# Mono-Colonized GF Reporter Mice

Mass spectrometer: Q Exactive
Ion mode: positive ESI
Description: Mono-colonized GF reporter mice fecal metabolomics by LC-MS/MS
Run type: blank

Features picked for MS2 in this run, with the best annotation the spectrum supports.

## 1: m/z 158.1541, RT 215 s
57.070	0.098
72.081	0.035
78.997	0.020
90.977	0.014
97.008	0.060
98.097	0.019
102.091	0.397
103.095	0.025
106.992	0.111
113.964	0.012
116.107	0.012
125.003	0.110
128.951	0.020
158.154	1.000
Fragment formulas: 102.091 C5H12NO+, 98.097 C6H12N+, 72.081 C4H10N+, 57.070 C4H9+. Ion formula C9H20NO+; adduct and structure open. Confidence 1.00.

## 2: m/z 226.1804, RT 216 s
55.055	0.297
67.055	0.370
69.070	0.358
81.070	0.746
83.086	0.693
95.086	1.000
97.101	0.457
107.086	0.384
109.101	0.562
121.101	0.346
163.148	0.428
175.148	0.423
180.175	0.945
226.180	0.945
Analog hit: FA 13:1;O2 | [M+H-H2O]+ | delta -0.9840 | +HN -O. Ion formula C13H24NO2+. The scaffold is a hypothesis.

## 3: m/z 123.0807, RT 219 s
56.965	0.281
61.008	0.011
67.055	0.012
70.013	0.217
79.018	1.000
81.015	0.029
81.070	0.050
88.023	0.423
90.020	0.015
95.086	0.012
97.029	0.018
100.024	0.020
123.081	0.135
Likely formula C8H10O ([M+H]+, ion C8H11O+). Confidence 0.98.

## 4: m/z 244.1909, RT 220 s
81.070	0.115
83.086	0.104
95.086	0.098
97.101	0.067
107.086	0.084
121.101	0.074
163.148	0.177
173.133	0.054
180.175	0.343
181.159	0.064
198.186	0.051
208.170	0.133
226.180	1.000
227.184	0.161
Likely formula C13H25NO3 ([M+H]+, ion C13H26NO3+). Likely class: Fatty Acyls. Confidence 0.98.
Possible structures for C13H25NO3 [M+H]+ (probability): 13-amino-13-oxotridecanoic acid, NC(=O)CCCCCCCCCCCC(=O)O (in silico) (21%); other (79%)

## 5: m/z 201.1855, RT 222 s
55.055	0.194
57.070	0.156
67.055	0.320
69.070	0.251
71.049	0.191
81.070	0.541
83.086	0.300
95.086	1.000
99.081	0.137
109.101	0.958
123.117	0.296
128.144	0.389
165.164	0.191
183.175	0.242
Ion formula C12H25O2+; adduct and structure open. Confidence 1.00.

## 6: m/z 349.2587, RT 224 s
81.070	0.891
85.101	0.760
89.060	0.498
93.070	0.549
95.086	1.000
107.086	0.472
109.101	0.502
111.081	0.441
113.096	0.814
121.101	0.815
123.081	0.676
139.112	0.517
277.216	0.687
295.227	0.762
Fragments: 295.227 C18H31O3+, 113.096 C7H13O+, 95.086 C7H11+, 81.070 C6H9+. Likely formula C18H36O6 ([M+H]+, ion C18H37O6+). Confidence 0.92.

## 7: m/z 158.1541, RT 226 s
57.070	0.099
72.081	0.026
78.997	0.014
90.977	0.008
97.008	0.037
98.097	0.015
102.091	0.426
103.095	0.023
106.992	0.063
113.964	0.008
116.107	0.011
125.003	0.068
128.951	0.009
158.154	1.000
Ion formula C9H20NO+; adduct and structure open. Confidence 1.00.

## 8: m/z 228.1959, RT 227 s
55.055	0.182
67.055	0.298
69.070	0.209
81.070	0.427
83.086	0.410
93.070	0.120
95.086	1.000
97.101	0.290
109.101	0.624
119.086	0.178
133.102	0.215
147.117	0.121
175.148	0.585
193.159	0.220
Main product ions: 175.148 C13H19+, 109.101 C8H13+, 95.086 C7H11+, 83.086 C6H11+, 81.070 C6H9+, 67.055 C5H7+. Ion formula C13H26NO2+; adduct and structure open. Likely class: Fatty Acyls. Confidence 1.00.

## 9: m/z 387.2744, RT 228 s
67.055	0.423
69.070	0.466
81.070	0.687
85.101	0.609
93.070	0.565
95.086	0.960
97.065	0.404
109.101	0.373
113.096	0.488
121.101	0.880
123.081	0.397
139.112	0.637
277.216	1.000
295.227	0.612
Tentative composition C21H39O6+. Confidence 0.85.

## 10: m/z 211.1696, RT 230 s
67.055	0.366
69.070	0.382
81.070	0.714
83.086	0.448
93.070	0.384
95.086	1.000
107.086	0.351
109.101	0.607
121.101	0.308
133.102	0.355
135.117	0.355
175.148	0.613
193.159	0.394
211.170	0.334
Ion formula C13H23O2+; adduct and structure open. Confidence 1.00.

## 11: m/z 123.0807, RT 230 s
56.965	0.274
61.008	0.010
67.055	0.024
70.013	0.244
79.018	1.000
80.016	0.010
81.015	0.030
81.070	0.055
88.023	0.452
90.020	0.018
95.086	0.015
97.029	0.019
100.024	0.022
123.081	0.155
Assigned ions: 81.070 C6H9+, 79.018 C5H3O+. Likely formula C8H10O ([M+H]+, ion C8H11O+). Confidence 0.98.

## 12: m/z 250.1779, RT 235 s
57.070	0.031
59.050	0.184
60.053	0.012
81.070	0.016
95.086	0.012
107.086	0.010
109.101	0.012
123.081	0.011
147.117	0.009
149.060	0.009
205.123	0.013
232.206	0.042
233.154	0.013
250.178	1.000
Ion formula C13H25NNaO2+; adduct and structure open. This ion alone may not settle the call. Confidence 0.97.

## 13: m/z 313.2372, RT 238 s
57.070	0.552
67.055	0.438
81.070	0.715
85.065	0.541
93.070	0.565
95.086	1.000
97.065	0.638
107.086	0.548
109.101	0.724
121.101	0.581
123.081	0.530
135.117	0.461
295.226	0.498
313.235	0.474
Ion formula C18H33O4+; adduct and structure open. Confidence 1.00.

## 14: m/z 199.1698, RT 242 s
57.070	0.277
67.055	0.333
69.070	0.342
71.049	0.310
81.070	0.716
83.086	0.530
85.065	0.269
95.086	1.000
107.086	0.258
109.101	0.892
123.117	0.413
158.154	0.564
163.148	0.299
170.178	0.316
Ion formula C12H23O2+; adduct and structure open. Confidence 1.00.

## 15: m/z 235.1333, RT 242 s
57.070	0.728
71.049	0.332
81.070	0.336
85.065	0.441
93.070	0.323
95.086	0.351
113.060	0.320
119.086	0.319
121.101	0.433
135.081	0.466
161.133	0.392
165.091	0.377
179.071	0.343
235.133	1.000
Ion formula C14H19O3+; adduct and structure open. Confidence 0.98.

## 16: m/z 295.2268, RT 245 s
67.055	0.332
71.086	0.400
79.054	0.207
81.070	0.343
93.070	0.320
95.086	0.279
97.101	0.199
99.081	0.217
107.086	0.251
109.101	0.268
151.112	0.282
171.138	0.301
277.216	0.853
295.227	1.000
Peaks explained: 277.216 C18H29O2+, 81.070 C6H9+, 71.086 C5H11+. Ion formula C18H31O3+; adduct and structure open. Confidence 1.00.

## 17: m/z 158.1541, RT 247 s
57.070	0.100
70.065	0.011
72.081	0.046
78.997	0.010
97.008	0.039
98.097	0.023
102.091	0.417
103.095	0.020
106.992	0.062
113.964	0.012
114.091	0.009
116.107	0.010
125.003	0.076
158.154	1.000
Ion formula C9H20NO+; adduct and structure open. Confidence 1.00.

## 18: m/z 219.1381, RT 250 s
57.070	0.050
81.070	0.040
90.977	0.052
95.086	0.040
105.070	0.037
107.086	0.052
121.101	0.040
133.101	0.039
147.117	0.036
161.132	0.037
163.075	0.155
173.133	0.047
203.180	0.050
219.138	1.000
Ion formula C14H19O2+; adduct and structure open. Confidence 0.98.

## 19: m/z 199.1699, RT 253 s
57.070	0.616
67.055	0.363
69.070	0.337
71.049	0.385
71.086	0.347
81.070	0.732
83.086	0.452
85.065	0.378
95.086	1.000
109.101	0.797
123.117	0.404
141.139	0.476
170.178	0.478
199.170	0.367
Assigned ions: 109.101 C8H13+, 95.086 C7H11+. Ion formula C12H23O2+; adduct and structure open. Confidence 1.00.

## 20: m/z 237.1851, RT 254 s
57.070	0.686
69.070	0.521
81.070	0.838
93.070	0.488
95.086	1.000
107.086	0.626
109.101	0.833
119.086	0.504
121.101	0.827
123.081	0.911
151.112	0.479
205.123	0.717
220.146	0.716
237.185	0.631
Ion formula C15H25O2+; adduct and structure open. Confidence 1.00.

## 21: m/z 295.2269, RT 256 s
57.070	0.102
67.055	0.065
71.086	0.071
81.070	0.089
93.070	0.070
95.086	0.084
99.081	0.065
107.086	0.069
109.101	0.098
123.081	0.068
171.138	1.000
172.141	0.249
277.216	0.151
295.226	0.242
Assigned ions: 277.216 C18H29O2+, 171.138 C10H19O2+, 57.070 C4H9+. Ion formula C18H31O3+; adduct and structure open. Confidence 1.00.

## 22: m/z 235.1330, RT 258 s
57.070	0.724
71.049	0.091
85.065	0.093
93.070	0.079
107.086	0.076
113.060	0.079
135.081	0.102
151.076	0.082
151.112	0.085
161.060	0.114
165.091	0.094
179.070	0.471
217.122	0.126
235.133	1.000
Fragment formulas: 217.122 C14H17O2+, 179.070 C10H11O3+, 161.060 C10H9O2+, 57.070 C4H9+. Ion formula C14H19O3+; adduct and structure open. Confidence 1.00.

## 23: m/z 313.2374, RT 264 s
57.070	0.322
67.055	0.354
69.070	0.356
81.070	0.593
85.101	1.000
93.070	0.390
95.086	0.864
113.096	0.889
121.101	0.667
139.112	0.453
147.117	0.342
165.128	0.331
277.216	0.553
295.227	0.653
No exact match. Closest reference: FA 18:1;O2 ([M+H-H2O]+ 297.2424), shifted by +15.9949 (+O). That gives C18H33O4+. Suggests an extra oxygen (hydroxylated or oxidized form). The formula is firmer than the structure.

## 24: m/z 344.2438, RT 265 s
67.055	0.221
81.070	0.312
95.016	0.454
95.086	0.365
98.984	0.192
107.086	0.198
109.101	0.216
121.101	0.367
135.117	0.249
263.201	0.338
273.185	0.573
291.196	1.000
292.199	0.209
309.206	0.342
Main product ions: 291.196 C18H27O3+, 273.185 C18H25O2+. Likely formula C18H30O5 ([M+NH4]+, ion C18H34NO5+). Confidence 0.96.

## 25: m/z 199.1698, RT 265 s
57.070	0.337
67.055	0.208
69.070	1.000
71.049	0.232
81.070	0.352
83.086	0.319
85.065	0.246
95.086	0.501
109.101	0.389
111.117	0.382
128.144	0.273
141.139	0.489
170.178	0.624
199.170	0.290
Fragments: 111.117 C8H15+, 109.101 C8H13+, 95.086 C7H11+, 81.070 C6H9+, 69.070 C5H9+, 57.070 C4H9+. Ion formula C12H23O2+; adduct and structure open. May be an in-source fragment. Confidence 0.97.

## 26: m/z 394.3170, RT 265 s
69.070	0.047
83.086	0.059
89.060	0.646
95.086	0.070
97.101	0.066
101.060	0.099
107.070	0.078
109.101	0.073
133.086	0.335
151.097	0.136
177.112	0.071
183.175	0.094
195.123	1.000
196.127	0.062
Likely formula C20H40O6 ([M+NH4]+, ion C20H44NO6+). Confidence 0.94.

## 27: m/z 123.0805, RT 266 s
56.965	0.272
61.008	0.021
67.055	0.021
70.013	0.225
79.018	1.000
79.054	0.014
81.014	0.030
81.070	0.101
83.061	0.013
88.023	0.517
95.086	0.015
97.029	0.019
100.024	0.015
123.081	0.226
Peaks explained: 81.070 C6H9+, 79.018 C5H3O+. Likely formula C8H10O ([M+H]+, ion C8H11O+). Confidence 0.99.

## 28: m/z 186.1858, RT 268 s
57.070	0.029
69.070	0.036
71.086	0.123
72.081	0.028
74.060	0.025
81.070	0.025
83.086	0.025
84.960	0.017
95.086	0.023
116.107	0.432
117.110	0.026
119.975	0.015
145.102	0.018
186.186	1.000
Peaks explained: 116.107 C6H14NO+, 71.086 C5H11+. Likely formula C11H23NO ([M+H]+, ion C11H24NO+). Confidence 0.93.
Possible structures for C11H23NO [M+H]+ (probability): 4-methyl-N-(2-methylbutyl)pentanamide, CCC(C)CNC(=O)CCC(C)C (18%); CCC(C)CNC(=O)C(C)C(C)C (in silico) (13%); N-[(2S)-2-methylbutyl]hexanamide, CCCCCC(=O)NCC(C)CC (11%); N-pentylhexanamide, CCCCCNC(=O)CCCCC (5%); 3-methyl-N-(2-methylbutyl)pentanamide, CCC(C)CNC(=O)CC(C)CC (3%); other (50%)

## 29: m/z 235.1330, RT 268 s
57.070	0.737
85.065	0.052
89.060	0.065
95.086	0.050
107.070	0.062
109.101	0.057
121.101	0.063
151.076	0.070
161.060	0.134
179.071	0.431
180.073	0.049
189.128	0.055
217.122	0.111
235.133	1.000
Ion formula C14H19O3+; adduct and structure open. Confidence 1.00.

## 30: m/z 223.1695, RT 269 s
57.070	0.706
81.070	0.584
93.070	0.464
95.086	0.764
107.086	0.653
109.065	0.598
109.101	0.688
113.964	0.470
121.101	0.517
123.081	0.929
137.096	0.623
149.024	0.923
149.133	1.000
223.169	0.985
Ion formula C14H23O2+; adduct and structure open. Confidence 0.99.

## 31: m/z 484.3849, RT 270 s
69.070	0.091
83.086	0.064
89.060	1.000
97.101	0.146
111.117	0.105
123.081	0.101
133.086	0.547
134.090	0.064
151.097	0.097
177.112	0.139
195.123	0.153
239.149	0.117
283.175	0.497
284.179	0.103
Likely formula C24H50O8 ([M+NH4]+, ion C24H54NO8+). Confidence 0.94.
Possible structures for C24H50O8 [M+NH4]+ (probability): OCCCCCCCCCCCCOCCOCCOCCOCCOCCOCCO (26%); CCCCCCCCCCC(O)COCCOCCOCCOCCOCCOCCO (6%); other (68%)

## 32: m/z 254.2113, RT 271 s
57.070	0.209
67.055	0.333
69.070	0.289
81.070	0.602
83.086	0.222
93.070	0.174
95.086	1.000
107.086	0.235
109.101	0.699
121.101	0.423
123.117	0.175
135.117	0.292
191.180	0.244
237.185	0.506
Ion formula C15H28NO2+; adduct and structure open. Confidence 1.00.

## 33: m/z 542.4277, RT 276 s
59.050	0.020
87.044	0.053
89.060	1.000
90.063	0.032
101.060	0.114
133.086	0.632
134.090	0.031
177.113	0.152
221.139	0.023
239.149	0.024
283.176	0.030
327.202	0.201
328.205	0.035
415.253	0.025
Likely formula C27H56O9 ([M+NH4]+, ion C27H60NO9+). Likely class: Organooxygen compounds. Confidence 0.96.
Possible structures for C27H56O9 [M+NH4]+ (probability): CCCCCCCCCCCOCCOCCOCCOCCOCCOCCOCCOCCO (18%); CCCCCCCCCC(C)OCCOCCOCCOCCOCCOCCOCCOCCO (in silico) (10%); CCCCCCCCC(CC)OCCOCCOCCOCCOCCOCCOCCOCCO (in silico) (4%); other (68%)
